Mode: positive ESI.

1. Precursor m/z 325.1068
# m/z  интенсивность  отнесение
55.0186  5  C3H3O+
83.0542  5
118.0719  5
145.0277  10  C9H5O2+
162.0672  9
163.0389  100  C9H7O3+
164.0417  6
181.0498  7  C9H9O4+
201.0541  6  C12H9O3+
265.0852  10  C17H13O3+
271.0590  15
293.0808  9  C18H13O4+
306.2055  8
307.0972  12  C19H15O4+
325.1075  10  C19H17O5+ (precursor)
Assignment: Composition C19H17O5+; not identified further. (p = 0.97). It comes off at 217 s.

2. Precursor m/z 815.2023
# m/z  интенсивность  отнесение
97.0288  12  C5H5O2+
145.0285  10  C9H5O2+
149.0238  2
167.0337  7  C8H7O4+
177.0546  56  C10H9O3+
178.0580  3
245.0799  5
291.0849  5
331.0808  100  C17H15O7+
332.0840  8
507.1139  5  C23H23O13+
Assignment: [M+H]+ of C38H38O20: COc1cc(-c2cc(=O)c3c(O)cc(OC4OC(C(=O)O)C(O)C(O)C4OC4OC(COC(=O)C=Cc5ccc(O)cc5)C(O)C(O)C4O)cc3o2)cc(OC)c1O, or an isomer much like it. Class: Flavonoids. (p = 0.92). It comes off at 218 s.

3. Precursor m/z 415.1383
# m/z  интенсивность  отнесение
93.0340  4
94.9785  4
107.0493  27  C7H7O+
160.1858  4
167.0701  100  C9H11O3+
173.0612  4
181.0494  61  C9H9O4+
201.0544  18  C12H9O3+
205.0854  10  C12H13O3+
233.0804  27  C13H13O4+
367.7275  5
387.1430  23
407.8670  5
415.1409  5  C22H23O8+ (precursor)
Assignment: Composition C22H23O8+; not identified further. (p = 0.99). It comes off at 213 s.
Candidates, with the chance of each: COc1cc(C=C(C=O)C(C=O)=Cc2cc(OC)c(O)c(OC)c2)cc(OC)c1O as [M+H]+ (0.19); C=C(C(=O)c1cc(OC)c(O)c(OC)c1)C(CO)C(=O)c1cc(OC)c(O)c(OC)c1 as [M+H-H2O]+ (0.07); COc1cc(C2OC(=O)C3C(c4cc(OC)c(O)c(OC)c4)OCC23)cc(OC)c1O as [M+H-H2O]+ (in silico) (0.04); other (0.70)

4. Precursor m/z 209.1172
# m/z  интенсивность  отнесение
55.0186  5  C3H3O+
71.0498  29  C4H7O+
91.0546  4
93.0338  6  C6H5O+
106.0416  6
107.0496  5  C7H7O+
107.0857  3
121.0652  16  C8H9O+
125.0596  4  C7H9O2+
135.0804  22  C9H11O+
137.0599  8  C8H9O2+
138.0677  29  C8H10O2+•
139.0754  32  C8H11O2+
149.0597  21  C9H9O2+
151.0753  4  C9H11O2+
159.0800  4
163.1116  57  C11H15O+
164.1148  4
166.0988  10  C10H14O2+•
167.1066  15  C10H15O2+
176.0830  33  C11H12O2+•
177.0547  19
181.0856  4  C10H13O3+
186.9646  4
191.1066  100  C12H15O2+
192.1093  8
203.9386  4
209.1171  83  C12H17O3+ (precursor)
Assignment: Composition C12H17O3+; not identified further. (p = 0.99). It comes off at 204 s.

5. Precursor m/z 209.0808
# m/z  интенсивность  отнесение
75.9040  5
78.0098  6
93.0341  14  C6H5O+
95.0494  6  C6H7O+
103.0546  7  C8H7+
106.0418  11  C7H6O+•
121.0648  24  C8H9O+
125.0595  9  C7H9O2+
149.0596  45  C9H9O2+
163.0755  20  C10H11O2+
177.0547  16  C10H9O3+
181.0854  9  C10H13O3+
185.9284  9
186.9650  8
191.0703  100  C11H11O3+
203.9380  19
209.0802  51  C11H13O4+ (precursor)
Assignment: Likely formula C11H12O4 ([M+H]+, ion C11H13O4+). (p = 0.89). It comes off at 207 s.
Candidates for C11H12O4 [M+H]+, with the chance of each: Sinapaldehyde, COc1cc(C=CC=O)cc(OC)c1O (0.36); 5-(3,4-Dihydroxybenzyl)-4,5-dihydrofuran-2(3H)-one, O=C1CCC(Cc2ccc(O)c(O)c2)O1 (0.04); other (0.60)

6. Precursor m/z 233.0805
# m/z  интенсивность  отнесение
128.0621  6
129.0699  41  C10H9+
131.0493  3
131.0855  12  C10H11+
143.0856  3
145.0648  5  C10H9O+
146.0723  4
155.0489  12  C11H7O+
157.0647  21  C11H9O+
158.0727  13  C11H10O+•
160.0517  4
161.0960  7  C11H13O+
172.0517  5
173.0598  8  C11H9O2+
174.0674  94  C11H10O2+•
175.0751  24  C11H11O2+
183.0437  5  C12H7O2+
187.0753  87  C12H11O2+
188.0791  7
189.0909  100  C12H13O2+
190.0940  6
201.0543  10  C12H9O3+
203.0700  3
205.0494  17  C11H9O4+
205.0856  3
215.0700  58  C13H11O3+
216.0736  4
233.0806  89  C13H13O4+ (precursor)
Assignment: Likely formula C13H12O4 ([M+H]+, ion C13H13O4+). (p = 0.94). It comes off at 217 s.

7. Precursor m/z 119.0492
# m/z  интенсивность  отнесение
58.0659  11
59.0737  17
65.0393  6  C5H5+
91.0547  100  C7H7+
92.0580  3
95.0496  3
97.0081  3
119.0493  86  C8H7O+ (precursor)
Assignment: Composition C8H7O+; not identified further. (p = 1.00). It comes off at 229 s.
Candidates, with the chance of each: Phenylacetic acid, O=C(O)Cc1ccccc1 as [M+H-H2O]+ (0.18); Benzofuran, c1ccc2occc2c1 as [M+H]+ (0.07); 2-[(E)-but-1-en-3-ynyl]furan, C#CC=Cc1ccco1 as [M+H]+ (0.04); other (0.71)

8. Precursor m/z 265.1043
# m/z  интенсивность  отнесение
57.0816  2
69.9192  3
72.0816  6
87.8769  3
89.1077  7
131.9207  3
145.0282  14  C9H5O2+
147.0443  8  C9H7O2+
177.0545  100  C10H9O3+
178.0575  4
225.0725  49
234.0777  38
243.0834  10
248.1272  7
265.1040  10  C12H18NaO5+ (precursor)
Assignment: Composition C12H18NaO5+; not identified further. Another ion of the same compound would help confirm this. (p = 0.90). It comes off at 223 s.

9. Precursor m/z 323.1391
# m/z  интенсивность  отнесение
67.9827  2
107.9790  3
119.0492  3
142.8605  2
147.0440  100  C9H7O2+ coumaroyl acylium
148.0474  3
160.0755  11  C10H10NO+ from *CCc1c[nH]c2ccc(O)cc12
177.0549  3
208.8410  3
263.0706  5  C17H11O3+
286.1569  3
291.7903  3
301.0963  5
Assignment: [M+H]+ of C19H18N2O3: N-(p-Coumaroyl) serotonin, O=C(C=Cc1ccc(O)cc1)NCCc1c[nH]c2ccc(O)cc12. Class: Indoles and derivatives. (p = 0.92). It comes off at 212 s.
Candidates for C19H18N2O3 [M+H]+, with the chance of each: N-(p-Coumaroyl) serotonin, O=C(C=Cc1ccc(O)cc1)NCCc1c[nH]c2ccc(O)cc12 (0.92); other (0.08)

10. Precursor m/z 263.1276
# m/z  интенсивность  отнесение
55.0186  26  C3H3O+
69.0705  10  C5H9+
79.0548  27  C6H7+
81.0704  10  C6H9+
83.0497  8  C5H7O+
83.0861  16  C6H11+
91.0546  32  C7H7+
93.0703  55  C7H9+
95.0860  9  C7H11+
105.0702  11  C8H9+
107.0495  14  C7H7O+
109.0649  17  C7H9O+
111.0807  35  C7H11O+
123.0441  12  C7H7O2+
123.0807  9  C8H11O+
125.0597  28  C7H9O2+
127.0756  42  C7H11O2+
133.0650  14  C9H9O+
135.0804  15  C9H11O+
137.0596  18  C8H9O2+
139.0753  100  C8H11O2+
147.0801  8  C10H11O+
157.1016  10  C12H13+
161.0595  10  C10H9O2+
179.0701  12  C10H11O3+
217.1220  51  C14H17O2+
245.1174  18  C15H17O3+
263.1296  23  C15H19O4+ (precursor)
Assignment: Composition C15H19O4+; not identified further. (p = 1.00). It comes off at 206 s.

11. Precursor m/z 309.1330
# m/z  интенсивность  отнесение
57.0342  12  C3H5O+
69.0706  9  C5H9+
81.0704  14  C6H9+
85.0653  9  C5H9O+
97.0651  11  C6H9O+
99.0809  27  C6H11O+
109.0650  15  C7H9O+
115.0754  9  C6H11O2+
127.0756  12  C7H11O2+
145.0280  7  C9H5O2+
147.0441  50  C9H7O2+
149.0595  15  C9H9O2+
161.0597  11  C10H9O2+
173.0596  100  C11H9O2+
175.0752  24  C11H11O2+
177.0548  34  C10H9O3+
177.0909  7  C11H13O2+
189.0909  13  C12H13O2+
193.0495  7  C10H9O4+
201.0549  8
215.0701  14  C13H11O3+
229.1224  37  C15H17O2+
231.1006  17
255.1003  10
273.1116  25  C16H17O4+
291.1241  9
291.1942  18
309.1317  9  C16H21O6+ (precursor)
Assignment: Likely formula C16H20O6 ([M+H]+, ion C16H21O6+). (p = 0.94). It comes off at 210 s.
Candidates for C16H20O6 [M+H]+, with the chance of each: 5'-hydroxyasperentin, CC1OC(CC2Cc3cc(O)cc(O)c3C(=O)O2)CCC1O (0.24); CC1CCC(O)C(CC2Cc3cc(O)cc(O)c3C(=O)O2)O1 (0.16); 4'-Hydroxyasperentin, CC1CC(O)CC(CC2Cc3cc(O)cc(O)c3C(=O)O2)O1 (0.10); CC1CCCC(CC(O)C2OC(=O)c3c(O)cc(O)cc32)O1 (0.04); other (0.46)

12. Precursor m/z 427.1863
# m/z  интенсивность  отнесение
72.0814  6
89.1077  6
145.0284  21  C9H5O2+
151.0393  2
163.0388  22  C9H7O3+
177.0545  100  C10H9O3+
178.0579  5
202.0596  3
234.1123  3  C13H16NO3+
248.1271  4
251.1384  13  C13H19N2O3+
265.1545  34  C14H21N2O3+
266.1576  3
Assignment: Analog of Diferuloyl putrescine (COc1cc(C=CC(=O)NCCCCNC(=O)C=Cc2ccc(O)c(OC)c2)ccc1O); mass difference -14.0157, -CH2. Formula C23H26N2O6, [M+H]+. The scaffold is a hypothesis. It comes off at 209 s.

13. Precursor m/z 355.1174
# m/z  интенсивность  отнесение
71.0727  4
75.0579  4
120.9629  5
125.0489  6
137.0597  100  C8H9O2+
151.0392  15  C8H7O3+
187.0763  11  C12H11O2+
201.0548  9  C12H9O3+
221.0435  26
231.0647  19  C13H11O4+
247.2636  6
265.0836  6
277.0858  6  C18H13O3+
279.1014  10  C18H15O3+
281.2124  5
302.0632  6
309.1125  8  C19H17O4+
322.0801  6
337.1064  14  C20H17O5+
355.1168  15  C20H19O6+ (precursor)
Assignment: Composition C20H19O6+; not identified further. (p = 0.99). It comes off at 234 s.

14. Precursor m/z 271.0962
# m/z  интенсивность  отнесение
79.9561  3
81.0703  3  C6H9+
196.0511  5
211.0753  63  C14H11O2+
212.0784  5
239.0701  65  C15H11O3+
240.0777  19  C15H12O3+•
243.1017  4  C15H15O3+
256.0731  14  C15H12O4+•
256.0979  3
271.0962  100  C16H15O4+ (precursor)
Assignment: Likely formula C16H14O4 ([M+H]+, ion C16H15O4+). (p = 0.92). It comes off at 234 s.
Candidates for C16H14O4 [M+H]+, with the chance of each: COc1cc(O)c2c(ccc3cc(OC)c(O)cc32)c1 (in silico) (0.07); 3,5-dimethoxy-2,7-phenanthrenediol, COc1cc2c(ccc3cc(O)cc(OC)c32)cc1O (0.06); COc1cc(O)c2c(ccc3cc(O)c(OC)cc32)c1 (in silico) (0.03); other (0.84)

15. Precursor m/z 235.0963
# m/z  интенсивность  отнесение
105.0702  1  C8H9+
129.0697  1  C10H9+
131.0856  3  C10H11+
135.0801  2  C9H11O+
149.0958  1  C10H13O+
151.0752  2  C9H11O2+
159.0806  3  C11H11O+
160.0875  1
161.0961  2  C11H13O+
163.1118  3  C11H15O+
165.0546  4  C9H9O3+
165.0910  1  C10H13O2+
173.0959  2  C12H13O+
174.0678  1
175.0751  2  C11H11O2+
176.0832  4  C11H12O2+•
177.0545  1  C10H9O3+
189.0909  16  C12H13O2+
191.1065  11  C12H15O2+
192.0781  7  C11H12O3+•
193.0499  2  C10H9O4+
193.0862  5  C11H13O3+
207.1014  17  C12H15O3+
208.1050  1
217.0855  2  C13H13O3+
220.0729  26  C12H12O4+•
221.0764  2
235.0963  100  C13H15O4+ (precursor)
Assignment: Composition C13H15O4+; not identified further. (p = 1.00). It comes off at 203 s.

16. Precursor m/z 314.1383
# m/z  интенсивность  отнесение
93.0703  3  C7H9+
117.0337  2  C8H5O+
121.0649  36  C8H9O+ from *CCc1ccc(O)cc1
145.0284  28  C9H5O2+
177.0546  100  C10H9O3+
178.0580  5
314.1383  19  C18H20NO4+ (precursor)
Assignment: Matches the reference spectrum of feruloyltyramine. Formula C18H19NO4, ion [M+H]+, structure Oc1ccc(C=CC(O)=NCCc2ccc(O)cc2)cc1OC. Compound class: Benzenoids > Phenols. It comes off at 221 s.

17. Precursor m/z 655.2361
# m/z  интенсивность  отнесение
161.8509  4
177.0541  6  C10H9O3+
205.0471  100  C9H10NaO4+
206.0503  7
207.8003  4
218.0550  11  C10H11NaO4+•
219.0592  5
232.0699  32  C11H13NaO4+•
245.0781  8  C12H14NaO4+
249.0725  5
415.1364  24  C20H24NaO8+
416.1398  6
418.1711  4
429.1507  17
508.9262  4
655.2366  14  C32H40NaO13+ (precursor)
Assignment: Likely formula C32H40O13 ([M+Na]+, ion C32H40NaO13+). (p = 0.98). It comes off at 212 s.
Candidates for C32H40O13 [M+Na]+, with the chance of each: COc1cc(C(O)C(CO)Oc2c(OC)cc(C(O)C(CO)Oc3c(OC)cc(C=CCO)cc3OC)cc2OC)ccc1O (in silico) (0.08); COc1cc(C(O)C(CO)Oc2c(OC)cc(C=CCO)cc2OC)ccc1OC(CO)C(O)c1cc(OC)c(O)c(OC)c1 (in silico) (0.03); other (0.89)

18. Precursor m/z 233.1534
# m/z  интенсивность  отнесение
54.9812  5
81.0704  7  C6H9+
91.0544  6  C7H7+
95.0858  9  C7H11+
100.8654  6
105.0702  6  C8H9+
107.0853  9  C8H11+
131.0854  11  C10H11+
133.1018  6  C10H13+
145.1007  14  C11H13+
149.0975  6
173.1323  27  C13H17+
174.0681  11
175.0752  8  C11H11O2+
177.0548  6
177.0908  8  C11H13O2+
187.0750  10
187.1479  19  C14H19+
189.0904  11  C12H13O2+
192.0925  7
205.0263  7
215.1430  19  C15H19O+
233.1535  100  C15H21O2+ (precursor)
Assignment: Composition C15H21O2+; not identified further. (p = 1.00). It comes off at 223 s.

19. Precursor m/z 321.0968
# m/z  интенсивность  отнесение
52.0714  4
69.0341  8  C4H5O+
81.0340  30  C5H5O+
89.0800  5
109.0288  16  C6H5O2+
145.0282  30  C9H5O2+
171.0807  10  C12H11O+
177.0544  100  C10H9O3+
189.0918  7  C12H13O2+
199.0751  10  C13H11O2+
217.0857  75  C13H13O3+
218.0887  7
231.1012  49  C14H15O3+
245.0806  10  C14H13O4+
321.0973  36  C16H17O7+ (precursor)
Assignment: Composition C16H17O7+; not identified further. (p = 0.95). It comes off at 205 s.

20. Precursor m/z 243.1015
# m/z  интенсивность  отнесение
51.9118  2
69.0375  2
76.9375  3
91.0545  4  C7H7+
121.0651  3  C8H9O+
143.0855  9  C11H11+
165.0696  7  C13H9+
166.0776  49  C13H10+•
167.0811  5
171.1166  6  C13H15+
179.0854  4  C14H11+
181.1011  34  C14H13+
184.0884  7  C13H12O+•
197.0959  3  C14H13O+
199.1115  35  C14H15O+
215.1072  5  C14H15O2+
225.0904  26  C15H13O2+
243.1013  100  C15H15O3+ (precursor)
Assignment: Composition C15H15O3+; not identified further. Class: Benzene and substituted derivatives. (p = 1.00). It comes off at 209 s.

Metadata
MS platform: Q Exactive
Run type: blank
Method: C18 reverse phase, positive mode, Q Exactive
Title: ONR Primary - Stool and Plasma
MassIVE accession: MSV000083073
